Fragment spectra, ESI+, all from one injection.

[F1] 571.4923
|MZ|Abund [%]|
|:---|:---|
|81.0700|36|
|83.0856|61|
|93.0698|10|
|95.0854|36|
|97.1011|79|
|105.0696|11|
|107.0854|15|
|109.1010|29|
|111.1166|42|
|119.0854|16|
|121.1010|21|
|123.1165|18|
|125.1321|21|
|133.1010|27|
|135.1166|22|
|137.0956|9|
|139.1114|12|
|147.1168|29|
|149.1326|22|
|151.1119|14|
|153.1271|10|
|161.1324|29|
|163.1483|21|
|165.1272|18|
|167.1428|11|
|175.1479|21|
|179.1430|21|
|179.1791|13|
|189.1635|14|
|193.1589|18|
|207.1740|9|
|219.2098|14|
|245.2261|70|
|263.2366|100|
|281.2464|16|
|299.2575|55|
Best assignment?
Composition C34H67O6+; not identified further. This ion alone may not settle the call. Retention time: 6.9 min.
Peaks: m/z 81.0700 C6H9+; m/z 83.0856 C6H11+; m/z 93.0698 C7H9+; m/z 95.0854 C7H11+; m/z 97.1011 C7H13+; m/z 105.0696 C8H9+; m/z 107.0854 C8H11+; m/z 109.1010 C8H13+; m/z 111.1166 C8H15+; m/z 119.0854 C9H11+; m/z 121.1010 C9H13+; m/z 123.1165 C9H15+; m/z 125.1321 C9H17+; m/z 133.1010 C10H13+; m/z 135.1166 C10H15+; m/z 137.0956 C9H13O+; m/z 139.1114 C9H15O+; m/z 147.1168 C11H15+; m/z 149.1326 C11H17+; m/z 151.1119 C10H15O+; m/z 153.1271 C10H17O+; m/z 161.1324 C12H17+; m/z 163.1483 C12H19+; m/z 165.1272 C11H17O+; m/z 167.1428 C11H19O+; m/z 175.1479 C13H19+; m/z 179.1430 C12H19O+; m/z 179.1791 C13H23+; m/z 189.1635 C14H21+; m/z 193.1589 C13H21O+; m/z 207.1740 C14H23O+; m/z 219.2098 C16H27+; m/z 245.2261 C18H29+; m/z 263.2366 C18H31O+; m/z 281.2464 C18H33O2+; m/z 299.2575 C18H35O3+

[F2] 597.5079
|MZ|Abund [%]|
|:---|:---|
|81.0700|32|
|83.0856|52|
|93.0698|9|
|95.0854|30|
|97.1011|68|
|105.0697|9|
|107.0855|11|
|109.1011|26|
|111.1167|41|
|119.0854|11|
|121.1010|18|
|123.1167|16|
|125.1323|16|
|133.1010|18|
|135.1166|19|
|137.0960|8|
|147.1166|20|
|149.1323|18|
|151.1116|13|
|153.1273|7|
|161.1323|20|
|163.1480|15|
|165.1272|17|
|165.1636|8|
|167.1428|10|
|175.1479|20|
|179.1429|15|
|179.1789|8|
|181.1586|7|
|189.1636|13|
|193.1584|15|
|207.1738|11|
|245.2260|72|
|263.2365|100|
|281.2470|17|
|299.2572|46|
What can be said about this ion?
Composition C36H69O6+; not identified further. Retention time: 7.1 min.
Peaks: m/z 81.0700 C6H9+; m/z 83.0856 C6H11+; m/z 93.0698 C7H9+; m/z 95.0854 C7H11+; m/z 97.1011 C7H13+; m/z 105.0697 C8H9+; m/z 107.0855 C8H11+; m/z 109.1011 C8H13+; m/z 111.1167 C8H15+; m/z 119.0854 C9H11+; m/z 121.1010 C9H13+; m/z 123.1167 C9H15+; m/z 125.1323 C9H17+; m/z 133.1010 C10H13+; m/z 135.1166 C10H15+; m/z 137.0960 C9H13O+; m/z 147.1166 C11H15+; m/z 149.1323 C11H17+; m/z 151.1116 C10H15O+; m/z 153.1273 C10H17O+; m/z 161.1323 C12H17+; m/z 163.1480 C12H19+; m/z 165.1272 C11H17O+; m/z 165.1636 C12H21+; m/z 167.1428 C11H19O+; m/z 175.1479 C13H19+; m/z 179.1429 C12H19O+; m/z 179.1789 C13H23+; m/z 181.1586 C12H21O+; m/z 189.1636 C14H21+; m/z 193.1584 C13H21O+; m/z 207.1738 C14H23O+; m/z 245.2260 C18H29+; m/z 263.2365 C18H31O+; m/z 281.2470 C18H33O2+; m/z 299.2572 C18H35O3+

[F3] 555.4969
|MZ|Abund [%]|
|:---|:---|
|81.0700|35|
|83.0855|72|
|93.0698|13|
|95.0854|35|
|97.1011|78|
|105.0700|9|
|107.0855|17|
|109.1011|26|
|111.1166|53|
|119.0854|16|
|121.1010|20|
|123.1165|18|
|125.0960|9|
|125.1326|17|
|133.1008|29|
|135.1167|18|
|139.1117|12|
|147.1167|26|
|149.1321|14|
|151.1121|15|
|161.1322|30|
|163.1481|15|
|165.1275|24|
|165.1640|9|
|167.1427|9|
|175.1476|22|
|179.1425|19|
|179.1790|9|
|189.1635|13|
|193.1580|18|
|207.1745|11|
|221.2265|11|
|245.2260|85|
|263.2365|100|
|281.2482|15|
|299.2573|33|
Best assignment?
Likely formula C34H66O5 ([M+H]+, ion C34H67O5+). Retention time: 7.9 min.
Peaks: m/z 81.0700 C6H9+; m/z 83.0855 C6H11+; m/z 93.0698 C7H9+; m/z 95.0854 C7H11+; m/z 97.1011 C7H13+; m/z 105.0700 C8H9+; m/z 107.0855 C8H11+; m/z 109.1011 C8H13+; m/z 111.1166 C8H15+; m/z 119.0854 C9H11+; m/z 121.1010 C9H13+; m/z 123.1165 C9H15+; m/z 125.0960 C8H13O+; m/z 125.1326 C9H17+; m/z 133.1008 C10H13+; m/z 135.1167 C10H15+; m/z 139.1117 C9H15O+; m/z 147.1167 C11H15+; m/z 149.1321 C11H17+; m/z 151.1121 C10H15O+; m/z 161.1322 C12H17+; m/z 163.1481 C12H19+; m/z 165.1275 C11H17O+; m/z 165.1640 C12H21+; m/z 167.1427 C11H19O+; m/z 175.1476 C13H19+; m/z 179.1425 C12H19O+; m/z 179.1790 C13H23+; m/z 189.1635 C14H21+; m/z 193.1580 C13H21O+; m/z 207.1745 C14H23O+; m/z 221.2265 C16H29+; m/z 245.2260 C18H29+; m/z 263.2365 C18H31O+; m/z 281.2482 C18H33O2+; m/z 299.2573 C18H35O3+

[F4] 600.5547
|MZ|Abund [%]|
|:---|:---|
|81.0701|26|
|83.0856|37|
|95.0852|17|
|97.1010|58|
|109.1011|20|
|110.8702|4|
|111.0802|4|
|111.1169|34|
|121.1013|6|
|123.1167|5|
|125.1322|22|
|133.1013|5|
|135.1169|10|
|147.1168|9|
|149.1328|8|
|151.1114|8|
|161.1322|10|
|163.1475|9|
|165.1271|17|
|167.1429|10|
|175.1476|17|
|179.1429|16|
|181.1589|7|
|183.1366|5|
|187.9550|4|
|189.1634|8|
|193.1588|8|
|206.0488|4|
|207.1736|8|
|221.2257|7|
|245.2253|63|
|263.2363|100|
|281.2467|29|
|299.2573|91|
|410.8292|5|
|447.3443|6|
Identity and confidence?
Likely formula C36H70O5 ([M+NH4]+, ion C36H74NO5+). Retention time: 7.9 min.
Peaks: m/z 81.0701 C6H9+; m/z 83.0856 C6H11+; m/z 95.0852 C7H11+; m/z 97.1010 C7H13+; m/z 109.1011 C8H13+; m/z 111.0802 C7H11O+; m/z 111.1169 C8H15+; m/z 121.1013 C9H13+; m/z 123.1167 C9H15+; m/z 125.1322 C9H17+; m/z 133.1013 C10H13+; m/z 135.1169 C10H15+; m/z 147.1168 C11H15+; m/z 149.1328 C11H17+; m/z 151.1114 C10H15O+; m/z 161.1322 C12H17+; m/z 163.1475 C12H19+; m/z 165.1271 C11H17O+; m/z 167.1429 C11H19O+; m/z 175.1476 C13H19+; m/z 179.1429 C12H19O+; m/z 181.1589 C12H21O+; m/z 189.1634 C14H21+; m/z 193.1588 C13H21O+; m/z 207.1736 C14H23O+; m/z 221.2257 C16H29+; m/z 245.2253 C18H29+; m/z 263.2363 C18H31O+; m/z 281.2467 C18H33O2+; m/z 299.2573 C18H35O3+

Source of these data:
Species: Homo sapiens
Instrument: Q Exactive
Preparation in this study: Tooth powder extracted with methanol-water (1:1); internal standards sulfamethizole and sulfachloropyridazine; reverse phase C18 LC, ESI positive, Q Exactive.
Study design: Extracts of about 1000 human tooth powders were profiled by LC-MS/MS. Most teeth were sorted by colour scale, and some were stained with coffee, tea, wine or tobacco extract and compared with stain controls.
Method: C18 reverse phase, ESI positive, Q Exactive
Clinical group: no disease reported
Material: tooth powder
Extract: methanol-water (1:1)
Project: phase2 1000 teeth
MassIVE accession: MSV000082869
